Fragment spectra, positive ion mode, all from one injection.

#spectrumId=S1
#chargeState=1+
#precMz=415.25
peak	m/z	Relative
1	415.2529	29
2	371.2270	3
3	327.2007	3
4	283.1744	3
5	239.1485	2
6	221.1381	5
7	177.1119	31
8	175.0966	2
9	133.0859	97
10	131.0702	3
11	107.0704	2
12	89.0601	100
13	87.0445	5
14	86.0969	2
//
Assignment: C18H38O10, seen as [M+H]+. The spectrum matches Nonaethylene glycol, OCCOCCOCCOCCOCCOCCOCCOCCOCCO (MSI level 2). (Organooxygen compounds). RT 186 s.
Annotated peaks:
- 87.0445 C4H7O2+
- 89.0601 C4H9O2+ from *CCOCCO
- 107.0704 C4H11O3+ from *OCCOCCO
- 131.0702 C6H11O3+
- 133.0859 C6H13O3+ from *CCOCCOCCO
- 175.0966 C8H15O4+
- 177.1119 C8H17O4+ from *CCOCCOCCOCCO
- 221.1381 C10H21O5+ from *CCOCCOCCOCCOCCO
- 239.1485 C10H23O6+ from *OCCOCCOCCOCCOCCO
- 283.1744 C12H27O7+ from *OCCOCCOCCOCCOCCOCCO
- 327.2007 C14H31O8+ from *OCCOCCOCCOCCOCCOCCOCCO
- 371.2270 C16H35O9+ (loss of C2H4O)
- 415.2529 precursor

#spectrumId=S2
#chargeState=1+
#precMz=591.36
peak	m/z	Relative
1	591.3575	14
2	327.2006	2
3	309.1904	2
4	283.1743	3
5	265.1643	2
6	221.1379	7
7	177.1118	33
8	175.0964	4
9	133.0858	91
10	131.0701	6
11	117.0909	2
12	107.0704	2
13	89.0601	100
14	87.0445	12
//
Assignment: [M+H]+ of HO-PEG13-OH (C26H54O14); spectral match. OCCOCCOCCOCCOCCOCCOCCOCCOCCOCCOCCOCCOCCO. RT 203 s.
Annotated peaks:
- 87.0445 C4H7O2+
- 89.0601 C4H9O2+ from *CCOCCO
- 117.0909 C6H13O2+
- 131.0701 C6H11O3+
- 133.0858 C6H13O3+ from *CCOCCOCCO
- 175.0964 C8H15O4+
- 177.1118 C8H17O4+ from *CCOCCOCCOCCO
- 221.1379 C10H21O5+ from *CCOCCOCCOCCOCCO
- 265.1643 C12H25O6+ from *CCOCCOCCOCCOCCOCCO
- 591.3575 precursor

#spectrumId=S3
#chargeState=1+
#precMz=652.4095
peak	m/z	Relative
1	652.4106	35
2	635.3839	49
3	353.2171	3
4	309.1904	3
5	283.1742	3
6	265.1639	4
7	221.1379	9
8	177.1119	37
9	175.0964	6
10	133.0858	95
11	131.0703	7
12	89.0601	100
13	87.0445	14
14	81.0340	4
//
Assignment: C28H58O15, [M+NH4]+: HO-PEG14-OH or an isomer (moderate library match). OCCOCCOCCOCCOCCOCCOCCOCCOCCOCCOCCOCCOCCOCCO. RT 207 s.
Annotated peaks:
- 87.0445 C4H7O2+
- 89.0601 C4H9O2+
- 131.0703 C6H11O3+
- 133.0858 C6H13O3+
- 175.0964 C8H15O4+
- 177.1119 C8H17O4+
- 221.1379 C10H21O5+
- 353.2171 C16H33O8+
- 652.4106 precursor

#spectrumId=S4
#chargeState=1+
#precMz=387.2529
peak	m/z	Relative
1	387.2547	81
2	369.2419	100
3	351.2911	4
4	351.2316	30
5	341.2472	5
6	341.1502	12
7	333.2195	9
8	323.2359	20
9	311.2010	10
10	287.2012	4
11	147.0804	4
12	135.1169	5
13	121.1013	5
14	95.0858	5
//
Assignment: Not annotated. RT 327 s.

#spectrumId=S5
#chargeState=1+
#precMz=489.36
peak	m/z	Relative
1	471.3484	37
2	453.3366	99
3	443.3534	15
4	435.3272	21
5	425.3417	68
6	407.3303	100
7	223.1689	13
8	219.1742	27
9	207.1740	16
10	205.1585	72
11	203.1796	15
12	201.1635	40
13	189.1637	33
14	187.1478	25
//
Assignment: Tentative: arjunic acid (C30H48O5, [M+H]+), CC1(C)CCC2(C(=O)O)CCC3(C)C(=CCC4C5(C)CC(O)C(O)C(C)(C)C5CCC43C)C2C1O, or a close isomer. The spectrum does not separate it from uncaric acid (CC1CCC2(C(=O)O)CCC3(C)C(=CCC4C5(C)CCC(O)C(C)(C)C5C(O)CC43C)C2C1(C)O). Class: Prenol lipids. RT 331 s.
Annotated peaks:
- 187.1478 C14H19+
- 189.1637 C14H21+
- 201.1635 C15H21+
- 205.1585 C14H21O+
- 219.1742 C15H23O+
- 223.1689 C14H23O2+
- 407.3303 C29H43O+ (loss of CH6O4)
- 425.3417 C29H45O2+ (loss of CH2O2 + H2O)
- 453.3366 C30H45O3+ (loss of 2 H2O)
- 471.3484 C30H47O4+ (loss of H2O)

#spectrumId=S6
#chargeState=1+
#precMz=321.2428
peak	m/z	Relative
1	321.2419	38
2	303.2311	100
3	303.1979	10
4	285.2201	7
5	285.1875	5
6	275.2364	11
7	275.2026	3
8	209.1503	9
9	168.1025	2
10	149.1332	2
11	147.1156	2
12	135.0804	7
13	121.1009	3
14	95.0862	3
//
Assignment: Level 3: C20H32O3 | [M+H]+ | 5-(1,2,4a,5-tetramethyl-7-oxo-3,4,8,8a-tetrahydro-2H-naphthalen-1-yl)-3-methylpentanoic acid or isomer | CC1=CC(=O)CC2C1(C)CCC(C)C2(C)CCC(C)CC(=O)O The isomer 6-Oxocativic acid (CC1=CC(=O)C2C(C)(C)CCCC2(C)C1CCC(C)CC(=O)O) fits about as well. Belongs to Lipids and lipid-like molecules > Prenol lipids. RT 339 s.
Annotated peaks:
- 135.0804 C9H11O+ (loss of C11H22O2)
- 275.2364 C19H31O+ (loss of CH2O2)
- 285.2201 C20H29O+ (loss of 2 H2O)
- 303.2311 C20H31O2+ (loss of H2O)
- 321.2419 precursor

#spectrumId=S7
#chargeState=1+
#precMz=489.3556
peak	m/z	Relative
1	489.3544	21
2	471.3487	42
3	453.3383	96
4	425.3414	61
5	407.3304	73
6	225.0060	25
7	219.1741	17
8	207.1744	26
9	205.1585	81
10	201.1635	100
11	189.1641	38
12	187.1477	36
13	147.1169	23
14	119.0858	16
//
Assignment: Tentative: uncaric acid (C30H48O5, [M+H]+), CC1CCC2(C(=O)O)CCC3(C)C(=CCC4C5(C)CCC(O)C(C)(C)C5C(O)CC43C)C2C1(C)O, or a close isomer. Ambiguous: euscaphic acid (CC1CCC2(C(=O)O)CCC3(C)C(=CCC4C5(C)CC(O)C(O)C(C)(C)C5CCC43C)C2C1(C)O) fits too. Belongs to Prenol lipids. RT 353 s.
Annotated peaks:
- 119.0858 C9H11+
- 147.1169 C11H15+
- 187.1477 C14H19+
- 189.1641 C14H21+
- 201.1635 C15H21+
- 205.1585 C14H21O+
- 207.1744 C14H23O+
- 219.1741 C15H23O+
- 407.3304 C29H43O+ (loss of CH6O4)
- 425.3414 C29H45O2+ (loss of CH2O2 + H2O)
- 453.3383 C30H45O3+ (loss of 2 H2O)
- 471.3487 C30H47O4+ (loss of H2O)
- 489.3544 precursor

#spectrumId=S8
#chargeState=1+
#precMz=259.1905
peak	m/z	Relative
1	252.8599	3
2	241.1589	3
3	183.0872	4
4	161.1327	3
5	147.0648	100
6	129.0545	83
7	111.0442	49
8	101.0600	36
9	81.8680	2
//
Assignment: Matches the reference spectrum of dibutyladipate. Formula C14H26O4, ion [M+H]+, structure C(CC)COC(=O)CCCCC(=O)OCCCC. Stereochemistry is not determined. Compound class: Fatty Acyls. RT 380 s.
Annotated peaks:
- 101.0600 C5H9O2+ from *C(=O)OCCCC
- 111.0442 C6H7O2+ (loss of C8H20O2)
- 129.0545 C6H9O3+ (loss of C8H18O)
- 147.0648 C6H11O4+ (loss of C8H16)

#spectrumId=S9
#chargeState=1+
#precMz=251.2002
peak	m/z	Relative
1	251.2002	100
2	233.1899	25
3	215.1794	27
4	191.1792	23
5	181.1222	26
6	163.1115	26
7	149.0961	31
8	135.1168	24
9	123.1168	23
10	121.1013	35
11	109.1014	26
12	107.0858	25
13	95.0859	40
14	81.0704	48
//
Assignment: C16H26O2, [M+H]+: Sclareolide or an isomer (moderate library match). CC1(C)CCCC2(C)C1CCC1(C)OC(=O)CC12. Belongs to Organoheterocyclic compounds / Naphthofurans. RT 400 s.
Annotated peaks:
- 81.0704 C6H9+ (loss of C10H18O2)
- 95.0859 C7H11+ (loss of C9H16O2)
- 107.0858 C8H11+ (loss of C8H16O2)
- 109.1014 C8H13+ (loss of C8H14O2)
- 121.1013 C9H13+ (loss of C7H14O2)
- 123.1168 C9H15+ (loss of C7H12O2)
- 135.1168 C10H15+ (loss of C6H12O2)
- 149.0961 C10H13O+ (loss of C6H14O)
- 163.1115 C11H15O+ (loss of C5H12O)
- 181.1222 C11H17O2+ (loss of C5H10)
- 191.1792 C14H23+ (loss of C2H4O2)
- 215.1794 C16H23+ (loss of 2 H2O)
- 233.1899 C16H25O+ (loss of H2O)
- 251.2002 precursor

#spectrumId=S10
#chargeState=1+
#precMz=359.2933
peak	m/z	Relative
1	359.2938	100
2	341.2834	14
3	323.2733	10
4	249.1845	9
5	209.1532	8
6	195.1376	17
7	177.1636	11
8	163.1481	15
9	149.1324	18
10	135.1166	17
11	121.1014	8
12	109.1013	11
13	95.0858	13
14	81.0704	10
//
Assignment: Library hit: Lithocholic acid; C24H40O3; [M+H-H2O]+; CC(CCC(=O)O)C1CCC2C3CCC4CC(O)CCC4(C)C3CCC12C. Compound class: Lipids and lipid-like molecules > Steroids and steroid derivatives. RT 424 s.
Annotated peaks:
- 81.0704 C6H9+
- 95.0858 C7H11+
- 109.1013 C8H13+
- 121.1014 C9H13+
- 135.1166 C10H15+
- 149.1324 C11H17+
- 163.1481 C12H19+ (loss of C12H20O2)
- 177.1636 C13H21+ (loss of C11H18O2)
- 195.1376 C12H19O2+ (loss of C12H20)
- 209.1532 C13H21O2+ (loss of C11H18)
- 249.1845 C16H25O2+ (loss of C8H14)
- 323.2733 C24H35+ (loss of 2 H2O)
- 341.2834 C24H37O+ (loss of H2O)
- 359.2938 precursor

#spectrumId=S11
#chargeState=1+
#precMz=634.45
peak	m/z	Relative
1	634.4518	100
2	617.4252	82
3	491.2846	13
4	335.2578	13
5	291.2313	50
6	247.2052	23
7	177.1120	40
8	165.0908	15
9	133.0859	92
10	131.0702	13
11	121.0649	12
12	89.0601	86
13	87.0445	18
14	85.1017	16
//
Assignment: Level 3: C33H60O10 | [M+NH4]+ | Nonoxynol-9 or isomer | CCCCCCCCCc1ccc(OCCOCCOCCOCCOCCOCCOCCOCCOCCO)cc1. Belongs to Benzenoids / Phenol ethers. RT 428 s.
Annotated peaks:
- 85.1017 C6H13+
- 87.0445 C4H7O2+
- 89.0601 C4H9O2+
- 121.0649 C8H9O+
- 131.0702 C6H11O3+
- 133.0859 C6H13O3+
- 165.0908 C10H13O2+
- 177.1120 C8H17O4+
- 247.2052 C17H27O+
- 291.2313 C19H31O2+
- 335.2578 C21H35O3+
- 491.2846 C24H43O10+ (loss of C9H21N)
- 617.4252 C33H61O10+ (loss of NH3)
- 634.4518 precursor

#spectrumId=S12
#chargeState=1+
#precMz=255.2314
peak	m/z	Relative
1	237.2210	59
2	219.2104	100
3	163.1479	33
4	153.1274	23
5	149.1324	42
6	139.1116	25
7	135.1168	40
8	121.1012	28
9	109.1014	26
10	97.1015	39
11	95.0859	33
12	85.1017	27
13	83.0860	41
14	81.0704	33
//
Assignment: [M+H-H2O]+ of 16-hydroxypalmitic acid (C16H32O3); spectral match. O=C(O)CCCCCCCCCCCCCCCO In shorthand, FA 16:0;O. The spectrum does not place double bonds or branches. Compound class: Lipids and lipid-like molecules > Fatty Acyls. RT 443 s.
Annotated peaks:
- 81.0704 C6H9+ (loss of C10H22O2)
- 83.0860 C6H11+ (loss of C10H20O2)
- 85.1017 C6H13+ (loss of C10H18O2)
- 95.0859 C7H11+ (loss of C9H20O2)
- 97.1015 C7H13+ (loss of C9H18O2)
- 109.1014 C8H13+ (loss of C8H18O2)
- 121.1012 C9H13+ (loss of C7H18O2)
- 135.1168 C10H15+ (loss of C6H16O2)
- 139.1116 C9H15O+ (loss of C7H16O)
- 153.1274 C10H17O+ (loss of C6H14O)
- 219.2104 C16H27+ (loss of 2 H2O)
- 237.2210 C16H29O+ (loss of H2O)

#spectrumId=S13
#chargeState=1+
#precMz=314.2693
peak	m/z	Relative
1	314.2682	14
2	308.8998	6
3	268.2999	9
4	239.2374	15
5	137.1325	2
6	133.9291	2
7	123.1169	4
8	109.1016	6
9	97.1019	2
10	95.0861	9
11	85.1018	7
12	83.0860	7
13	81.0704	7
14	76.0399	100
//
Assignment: Level 2: N-palmitoylglycine | C18H35NO3 | [M+H]+ | CCCCCCCCCCCCCCCC(=O)NCC(=O)O Chain, branch and double-bond positions are not determined. Compound class: Organic acids and derivatives > Carboxylic acids and derivatives. RT 450 s.
Annotated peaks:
- 76.0399 C2H6NO2+
- 81.0704 C6H9+
- 83.0860 C6H11+
- 85.1018 C6H13+
- 95.0861 C7H11+
- 97.1019 C7H13+
- 109.1016 C8H13+
- 123.1169 C9H15+ (loss of C9H21NO3)
- 137.1325 C10H17+ (loss of C8H19NO3)
- 239.2374 C16H31O+ (loss of C2H5NO2)
- 314.2682 precursor

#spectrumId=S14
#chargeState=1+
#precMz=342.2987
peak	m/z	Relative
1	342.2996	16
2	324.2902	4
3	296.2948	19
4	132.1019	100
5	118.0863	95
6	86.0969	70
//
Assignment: [M+H]+ of Leu-C14:0 (C20H39NO3); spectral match. CCCCCCCCCCCCCC(=O)NC(CC(C)C)C(=O)O Chain isomers are possible. RT 462 s.
Annotated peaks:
- 86.0969 C5H12N+
- 118.0863 C5H12NO2+
- 132.1019 C6H14NO2+
- 296.2948 C19H38NO+ (loss of CH2O2)
- 324.2902 C20H38NO2+ (loss of H2O)
- 342.2996 precursor

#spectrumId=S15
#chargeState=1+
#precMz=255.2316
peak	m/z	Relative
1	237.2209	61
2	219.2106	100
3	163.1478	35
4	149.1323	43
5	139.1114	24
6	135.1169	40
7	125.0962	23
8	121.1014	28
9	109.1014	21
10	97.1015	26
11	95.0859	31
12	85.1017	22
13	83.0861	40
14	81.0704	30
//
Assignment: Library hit: 16-hydroxypalmitic acid; C16H32O3; [M+H-H2O]+; O=C(O)CCCCCCCCCCCCCCCO. Shorthand FA 16:0;O. The spectrum does not place double bonds or branches. Class: Lipids and lipid-like molecules > Fatty Acyls. RT 470 s.
Annotated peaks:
- 81.0704 C6H9+ (loss of C10H22O2)
- 83.0861 C6H11+ (loss of C10H20O2)
- 85.1017 C6H13+ (loss of C10H18O2)
- 95.0859 C7H11+ (loss of C9H20O2)
- 97.1015 C7H13+ (loss of C9H18O2)
- 109.1014 C8H13+ (loss of C8H18O2)
- 121.1014 C9H13+ (loss of C7H18O2)
- 125.0962 C8H13O+ (loss of C8H18O)
- 135.1169 C10H15+ (loss of C6H16O2)
- 139.1114 C9H15O+ (loss of C7H16O)
- 219.2106 C16H27+ (loss of 2 H2O)
- 237.2209 C16H29O+ (loss of H2O)

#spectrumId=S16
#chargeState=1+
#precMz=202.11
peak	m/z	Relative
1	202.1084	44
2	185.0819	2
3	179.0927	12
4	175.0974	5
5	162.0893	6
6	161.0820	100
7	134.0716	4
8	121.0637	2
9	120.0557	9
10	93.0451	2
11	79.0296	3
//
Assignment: Neutral formula C10H13N5O ([M+H-H2O]+); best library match Zeatin, SMILES CC(=CCNc1ncnc2[nH]cnc12)CO. Regioisomers cannot be ruled out by MS2. Compound class: Organoheterocyclic compounds / Imidazopyrimidines. RT 570 s.
Annotated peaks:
- 79.0296 C4H3N2+ (loss of C6H9N3)
- 120.0557 C6H6N3+ (loss of C4H6N2)
- 134.0716 C7H8N3+ (loss of C3H4N2)
- 161.0820 C8H9N4+ (loss of C2H3N)
- 202.1084 precursor

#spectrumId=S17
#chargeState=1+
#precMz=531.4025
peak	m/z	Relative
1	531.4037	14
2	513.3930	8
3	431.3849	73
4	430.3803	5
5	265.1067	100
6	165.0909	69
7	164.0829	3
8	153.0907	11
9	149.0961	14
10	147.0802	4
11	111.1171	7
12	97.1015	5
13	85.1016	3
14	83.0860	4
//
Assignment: [M+H]+ of vitamin e succinate (C33H54O5); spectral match. Cc1c(C)c2c(c(C)c1OC(=O)CCC(=O)O)CCC(C)(CCCC(C)CCCC(C)CCCC(C)C)O2 The spectrum does not place double bonds or branches. (Lipids and lipid-like molecules / Prenol lipids). RT 578 s.
Annotated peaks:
- 83.0860 C6H11+
- 85.1016 C6H13+
- 97.1015 C7H13+
- 111.1171 C8H15+
- 147.0802 C10H11O+
- 149.0961 C10H13O+
- 153.0907 C9H13O2+
- 165.0909 C10H13O2+
- 265.1067 C14H17O5+
- 431.3849 C29H51O2+ (loss of C4H4O3)
- 513.3930 C33H53O4+ (loss of H2O)
- 531.4037 precursor

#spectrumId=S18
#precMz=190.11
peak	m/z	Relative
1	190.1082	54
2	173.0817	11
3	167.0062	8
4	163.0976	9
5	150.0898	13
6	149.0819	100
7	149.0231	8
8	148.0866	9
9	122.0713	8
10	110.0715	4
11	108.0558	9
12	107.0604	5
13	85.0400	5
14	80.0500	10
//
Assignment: No confident match or formula. RT 595 s.

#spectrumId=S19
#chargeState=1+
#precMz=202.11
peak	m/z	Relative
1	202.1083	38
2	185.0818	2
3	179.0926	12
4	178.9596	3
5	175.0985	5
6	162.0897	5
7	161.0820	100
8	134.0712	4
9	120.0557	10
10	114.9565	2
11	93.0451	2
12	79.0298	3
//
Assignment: C10H13N5O, seen as [M+H-H2O]+. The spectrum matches Zeatin, N(CC=C(C)CO)c1ncnc2[nH]cnc12 (MSI level 2). (Organoheterocyclic compounds / Imidazopyrimidines). RT 598 s.
Annotated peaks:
- 79.0298 C4H3N2+ (loss of C6H9N3)
- 120.0557 C6H6N3+ (loss of C4H6N2)
- 134.0712 C7H8N3+ (loss of C3H4N2)
- 161.0820 C8H9N4+ (loss of C2H3N)
- 202.1083 precursor

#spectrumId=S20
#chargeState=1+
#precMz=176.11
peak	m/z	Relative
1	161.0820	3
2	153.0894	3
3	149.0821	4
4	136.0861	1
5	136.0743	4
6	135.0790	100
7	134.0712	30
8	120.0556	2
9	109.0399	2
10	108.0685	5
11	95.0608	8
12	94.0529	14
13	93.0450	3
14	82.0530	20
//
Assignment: Unknown. RT 601 s.

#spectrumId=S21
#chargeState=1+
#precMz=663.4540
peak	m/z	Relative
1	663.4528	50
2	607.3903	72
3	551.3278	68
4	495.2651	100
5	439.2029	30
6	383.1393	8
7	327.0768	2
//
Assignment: Neutral formula C42H63O4P ([M+H]+); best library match Tris(2,4-di-tert-butylphenyl)phosphate, SMILES CC(C)(C)c1cc(C(C)(C)C)ccc1OP(=O)(Oc1ccc(C(C)(C)C)cc1C(C)(C)C)Oc1ccc(C(C)(C)C)cc1C(C)(C)C. Isomers are not excluded. Compound class: Organic acids and derivatives > Organic phosphoric acids and derivatives. RT 656 s.
Annotated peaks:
- 383.1393 C22H24O4P+
- 439.2029 C26H32O4P+
- 495.2651 C30H40O4P+ (loss of C12H24)
- 551.3278 C34H48O4P+ (loss of C8H16)
- 607.3903 C38H56O4P+ (loss of C4H8)
- 663.4528 precursor

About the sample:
Species: Homo sapiens
MS platform: Q Exactive
Study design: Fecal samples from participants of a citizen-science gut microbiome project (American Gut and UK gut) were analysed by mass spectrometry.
Material: feces
Method: Q Exactive
Data set: AMG SeedGrant
Tags: fecal, American gut, uk gut
